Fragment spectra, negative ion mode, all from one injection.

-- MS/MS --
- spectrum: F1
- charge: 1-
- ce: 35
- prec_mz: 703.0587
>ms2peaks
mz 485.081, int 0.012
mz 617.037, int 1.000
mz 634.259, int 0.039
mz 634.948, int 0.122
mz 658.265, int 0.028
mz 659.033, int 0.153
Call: C19H22F3N2O23- fits the precursor and fragments; [M-H]- of C19H23F3N2O23. Structure not assigned. Observed at 6314 s.
Fragment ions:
m/z 659.033 C17H18F3N2O22- loss of C2H4O

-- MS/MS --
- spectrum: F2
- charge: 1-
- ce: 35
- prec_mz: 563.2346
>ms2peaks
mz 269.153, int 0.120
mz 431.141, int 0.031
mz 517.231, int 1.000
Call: Ion formula C25H39O14-; adduct and structure open. Estimated probability 0.94. Observed at 2311 s.
Fragment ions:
m/z 517.231 C24H37O12- loss of CH2O2

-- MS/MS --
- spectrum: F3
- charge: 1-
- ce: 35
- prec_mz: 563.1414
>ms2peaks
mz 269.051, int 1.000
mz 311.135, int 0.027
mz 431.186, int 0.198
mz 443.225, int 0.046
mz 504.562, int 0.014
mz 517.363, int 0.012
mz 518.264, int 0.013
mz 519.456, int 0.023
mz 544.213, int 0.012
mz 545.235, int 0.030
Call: C26H27O14-; most likely C26H28O14 as [M-H]-. No structure assigned. Estimated probability 0.93. Observed at 5530 s.
Possible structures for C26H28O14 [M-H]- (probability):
Apiin, O=c1cc(-c2ccc(O)cc2)oc2cc(OC3OC(CO)C(O)C(O)C3OC3OCC(O)(CO)C3O)cc(O)c12, p=0.29
7-O-[beta-arabinopyranosyl-(1->6)-glucosyl]apigenin, O=c1cc(-c2ccc(O)cc2)oc2cc(OC3OC(COC4OCC(O)C(O)C4O)C(O)C(O)C3O)cc(O)c12, p=0.05
not listed, p=0.66
Fragment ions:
m/z 269.051 C8H13O10-

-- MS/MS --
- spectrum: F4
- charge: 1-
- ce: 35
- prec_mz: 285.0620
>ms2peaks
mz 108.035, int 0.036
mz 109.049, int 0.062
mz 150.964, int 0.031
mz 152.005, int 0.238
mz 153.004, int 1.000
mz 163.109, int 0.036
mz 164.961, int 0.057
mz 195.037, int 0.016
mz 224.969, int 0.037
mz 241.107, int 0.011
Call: Ion C10H13ClF3N2O2-; neutral C10H14ClF3N2O2, RDBE 3; structure open. Observed at 2118 s.
Fragment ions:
m/z 153.004 C4H4ClF2N2-

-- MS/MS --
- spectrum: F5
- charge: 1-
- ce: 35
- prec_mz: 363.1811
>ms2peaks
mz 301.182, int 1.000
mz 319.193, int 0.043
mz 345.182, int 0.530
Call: Ion formula C20H27O6-; adduct and structure open. Estimated probability 0.99. Observed at 3903 s.
Fragment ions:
m/z 301.182 C19H25O3- loss of CH2O3

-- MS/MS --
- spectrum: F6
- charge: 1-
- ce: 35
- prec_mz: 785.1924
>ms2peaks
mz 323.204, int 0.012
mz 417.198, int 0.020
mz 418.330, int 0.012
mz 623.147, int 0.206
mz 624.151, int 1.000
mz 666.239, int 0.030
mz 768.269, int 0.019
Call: Ion formula C37H37O19-; adduct and structure open. Estimated probability 0.96. Observed at 2707 s.
Fragment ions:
m/z 624.151 C31H28O14-•

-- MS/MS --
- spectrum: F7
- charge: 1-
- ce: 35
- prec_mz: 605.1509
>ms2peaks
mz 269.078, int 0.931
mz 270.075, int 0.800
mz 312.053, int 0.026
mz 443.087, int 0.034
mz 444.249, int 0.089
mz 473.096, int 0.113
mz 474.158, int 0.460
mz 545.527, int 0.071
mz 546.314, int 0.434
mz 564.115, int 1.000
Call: Ion formula C28H29O15-; adduct and structure open. Estimated probability 0.91. Observed at 5285 s.
Fragment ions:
m/z 270.075 C12H14O7-•
m/z 473.096 C19H21O14-
m/z 564.115 C25H24O15-•

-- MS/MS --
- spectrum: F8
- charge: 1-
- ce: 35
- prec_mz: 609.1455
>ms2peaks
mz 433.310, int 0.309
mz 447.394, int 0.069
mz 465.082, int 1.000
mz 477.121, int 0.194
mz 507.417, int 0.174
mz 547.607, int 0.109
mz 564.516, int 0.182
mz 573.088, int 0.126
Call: Ion formula C27H29O16-; adduct and structure open. Class: Flavonoids. Estimated probability 0.95. Observed at 2770 s.
Fragment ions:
m/z 465.082 C24H17O10-
m/z 477.121 C26H21O9-

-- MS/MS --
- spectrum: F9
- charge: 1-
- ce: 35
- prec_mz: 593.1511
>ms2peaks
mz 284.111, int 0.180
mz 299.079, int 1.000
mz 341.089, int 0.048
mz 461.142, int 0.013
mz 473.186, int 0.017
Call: Ion formula C27H29O15-; adduct and structure open. Estimated probability 1.00. Observed at 2871 s.
Fragment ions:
m/z 299.079 C13H15O8-
m/z 341.089 C15H17O9-

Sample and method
Listed for the study as a whole: Petroselinum crispum, blank sample
Acquired on: LTQ-FT (Thermo Fisher Scientific)
Sample: cultivar: Paramount; treatment: greenhouse grown; tissue: shoot; organism: Petroselinum crispum
Project: LC-MS analysis of parsley
